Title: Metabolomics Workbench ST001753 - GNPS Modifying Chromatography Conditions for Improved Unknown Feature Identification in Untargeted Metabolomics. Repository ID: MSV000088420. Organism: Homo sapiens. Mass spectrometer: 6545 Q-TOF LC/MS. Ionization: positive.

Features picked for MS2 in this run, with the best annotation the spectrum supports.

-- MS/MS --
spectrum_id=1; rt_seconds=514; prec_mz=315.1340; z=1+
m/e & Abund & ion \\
85.0281 & 999 & C4H5O2+ \\
86.0313 & 296 &  \\
60.0806 & 155 & C3H10N+ \\
315.1320 & 103 & C17H19N2O4+ (precursor) \\
256.1606 & 67 &  \\
69.0694 & 33 &  \\
61.0839 & 27 &  \\
287.1377 & 23 &  \\
144.1011 & 23 &  \\
Composition C17H19N2O4+; not identified further.

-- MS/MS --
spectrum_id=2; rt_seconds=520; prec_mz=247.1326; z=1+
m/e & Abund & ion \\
151.0749 & 999 & C9H11O2+ loss of C6H8O \\
203.1067 & 449 & C13H15O2+ loss of C2H4O \\
81.0700 & 184 & C6H9+ loss of C9H10O3 \\
133.0628 & 181 &  \\
229.1241 & 174 &  \\
172.8607 & 138 &  \\
67.0542 & 114 & C5H7+ loss of C10H12O3 \\
191.1047 & 113 &  \\
123.0789 & 98 &  \\
188.9975 & 85 &  \\
191.0686 & 82 &  \\
187.1070 & 81 &  \\
162.0051 & 80 &  \\
145.1010 & 79 & C11H13+ loss of C4H6O3 \\
219.1020 & 75 & C13H15O3+ loss of C2H4 \\
186.9825 & 75 &  \\
135.0792 & 74 &  \\
131.0856 & 74 & C10H11+ loss of C5H8O3 \\
109.0621 & 74 &  \\
158.0709 & 73 &  \\
55.0175 & 71 & C3H3O+ loss of C12H16O2 \\
203.0410 & 71 &  \\
45.0329 & 68 & C2H5O+ \\
107.0871 & 65 &  \\
201.1292 & 65 &  \\
247.1308 & 62 & C15H19O3+ (precursor) \\
131.0467 & 59 &  \\
146.0723 & 58 &  \\
Composition C15H19O3+; not identified further.

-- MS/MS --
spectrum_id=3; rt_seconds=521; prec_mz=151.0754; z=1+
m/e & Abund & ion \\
67.0540 & 999 & C5H7+ loss of C4H4O2 \\
95.0848 & 507 & C7H11+ loss of C2O2 \\
55.0541 & 491 & C4H7+ loss of C5H4O2 \\
151.0742 & 431 & C9H11O2+ (precursor) \\
43.0177 & 347 & C2H3O+ loss of C7H8O \\
77.0377 & 307 & C6H5+ loss of C3H6O2 \\
108.0578 & 297 & C7H8O+• \\
105.0693 & 259 & C8H9+ loss of CH2O2 \\
95.0483 & 252 & C6H7O+ loss of C3H4O \\
81.0706 & 240 & C6H9+ loss of C3H2O2 \\
91.0530 & 231 &  \\
79.0546 & 215 & C6H7+ loss of C3H4O2 \\
123.0792 & 185 &  \\
69.0685 & 142 &  \\
83.0491 & 129 & C5H7O+ loss of C4H4O \\
109.0996 & 100 &  \\
123.0425 & 89 &  \\
43.0542 & 78 & C3H7+ loss of C6H4O2 \\
106.0756 & 77 &  \\
93.0684 & 69 &  \\
104.0605 & 57 &  \\
109.0612 & 55 &  \\
69.0317 & 45 &  \\
103.0538 & 42 & C8H7+ loss of CH4O2 \\
107.0841 & 40 &  \\
80.0561 & 37 &  \\
146.9890 & 37 &  \\
85.0614 & 29 &  \\
Composition C9H11O2+; not identified further. Possibly an in-source product of 2.

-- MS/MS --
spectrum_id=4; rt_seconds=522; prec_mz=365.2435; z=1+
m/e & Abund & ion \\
219.1729 & 999 & C15H23O+ loss of C5H10N2O3 \\
147.0751 & 437 &  \\
130.0492 & 268 & C5H8NO3+ \\
84.0431 & 38 &  \\
220.1768 & 38 &  \\
C20H33N2O4+; most likely C20H32N2O4 as [M+H]+. No structure assigned.
Structure candidates for C20H32N2O4 [M+H]+, most likely first: CC(C)(C)c1cc(CNC(CCC(N)=O)C(=O)O)cc(C(C)(C)C)c1O (in silico) (22%); something else (78%)

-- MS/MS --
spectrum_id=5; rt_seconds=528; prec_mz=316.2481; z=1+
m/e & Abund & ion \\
85.0287 & 999 & C4H5O2+ \\
316.2472 & 210 & C17H34NO4+ (precursor) \\
257.1739 & 106 & C14H25O4+ loss of C3H9N \\
60.0814 & 99 & C3H10N+ \\
155.1431 & 55 & C10H19O+ loss of C7H15NO3 \\
144.1029 & 29 &  \\
71.0865 & 28 &  \\
[M+H]+ of CAR 10:0, C17H33NO4; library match, given at the level the spectrum supports. Branching and the place of the chain on the backbone are not determined.

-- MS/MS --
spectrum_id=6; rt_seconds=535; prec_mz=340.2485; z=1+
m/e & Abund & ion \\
85.0284 & 999 & C4H5O2+ \\
340.2478 & 450 & C19H34NO4+ (precursor) \\
60.0813 & 161 & C3H10N+ \\
161.1316 & 117 & C12H17+ loss of C7H17NO4 \\
179.1422 & 85 & C12H19O+ loss of C7H15NO3 \\
95.0858 & 84 & C7H11+ \\
81.0697 & 80 & C6H9+ \\
135.1158 & 65 & C10H15+ \\
281.1732 & 55 & C16H25O4+ loss of C3H9N \\
119.0855 & 54 & C9H11+ \\
157.0481 & 52 &  \\
137.1312 & 45 &  \\
144.1012 & 41 & C7H14NO2+ loss of C12H20O2 \\
109.1011 & 35 &  \\
55.0549 & 31 &  \\
93.0706 & 31 &  \\
67.0535 & 28 &  \\
83.0854 & 28 &  \\
69.0697 & 27 &  \\
Level 3: CAR 12:2 | C19H33NO4 | [M+H]+. The chain is known only by its carbons and double bonds.

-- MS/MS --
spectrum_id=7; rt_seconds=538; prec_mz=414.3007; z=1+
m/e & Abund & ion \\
339.2670 & 999 & C24H35O+ loss of C2H5NO2 \\
414.2977 & 690 & C26H40NO3+ (precursor) \\
76.0389 & 499 & C2H6NO2+ \\
142.9371 & 455 &  \\
321.2564 & 353 & C24H33+ loss of C2H7NO3 \\
201.1622 & 231 &  \\
158.0792 & 173 &  \\
107.0845 & 171 & C8H11+ \\
133.1007 & 165 & C10H13+ \\
215.1800 & 158 & C16H23+ loss of C10H17NO3 \\
121.1006 & 156 & C9H13+ \\
149.1307 & 136 &  \\
227.1786 & 123 & C17H23+ loss of C9H17NO3 \\
109.1006 & 120 & C8H13+ \\
175.1471 & 117 & C13H19+ \\
197.0753 & 117 &  \\
397.1982 & 112 &  \\
159.1165 & 107 & C12H15+ \\
199.1463 & 104 &  \\
177.1270 & 103 & C12H17O+ \\
238.1473 & 102 &  \\
181.0829 & 99 &  \\
149.0967 & 97 & C10H13O+ \\
85.0627 & 91 &  \\
229.1928 & 87 &  \\
239.1837 & 85 &  \\
396.2201 & 85 &  \\
144.9357 & 84 &  \\
Composition C26H40NO3+; not identified further.
Structure candidates for C26H41NO4 [M+H-H2O]+, most likely first: CC(CCC(=O)NCC(=O)O)C1CCC2C3CC=C4CC(O)CCC4(C)C3CCC12C (30%); something else (70%)

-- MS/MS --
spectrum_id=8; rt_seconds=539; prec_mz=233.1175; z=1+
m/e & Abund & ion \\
173.0954 & 999 & C12H13O+ loss of C2H4O2 \\
149.0591 & 813 & C9H9O2+ loss of C5H8O \\
145.1001 & 672 & C11H13+ loss of C3H4O3 \\
177.0901 & 398 & C11H13O2+ loss of C3H4O \\
117.0690 & 338 & C9H9+ loss of C5H8O3 \\
155.0852 & 258 & C12H11+ loss of C2H6O3 \\
121.0275 & 237 & C7H5O2+ loss of C7H12O \\
205.1213 & 133 & C13H17O2+ loss of CO \\
121.0643 & 110 & C8H9O+ loss of C6H8O2 \\
43.0176 & 45 & C2H3O+ loss of C12H14O2 \\
233.1162 & 45 & C14H17O3+ (precursor) \\
77.0377 & 37 &  \\
131.0843 & 37 &  \\
91.0522 & 36 &  \\
191.1067 & 31 &  \\
115.0529 & 28 &  \\
55.0536 & 24 &  \\
93.0313 & 23 &  \\
154.0763 & 23 &  \\
109.0632 & 22 &  \\
187.1075 & 21 &  \\
Composition C14H17O3+; not identified further.
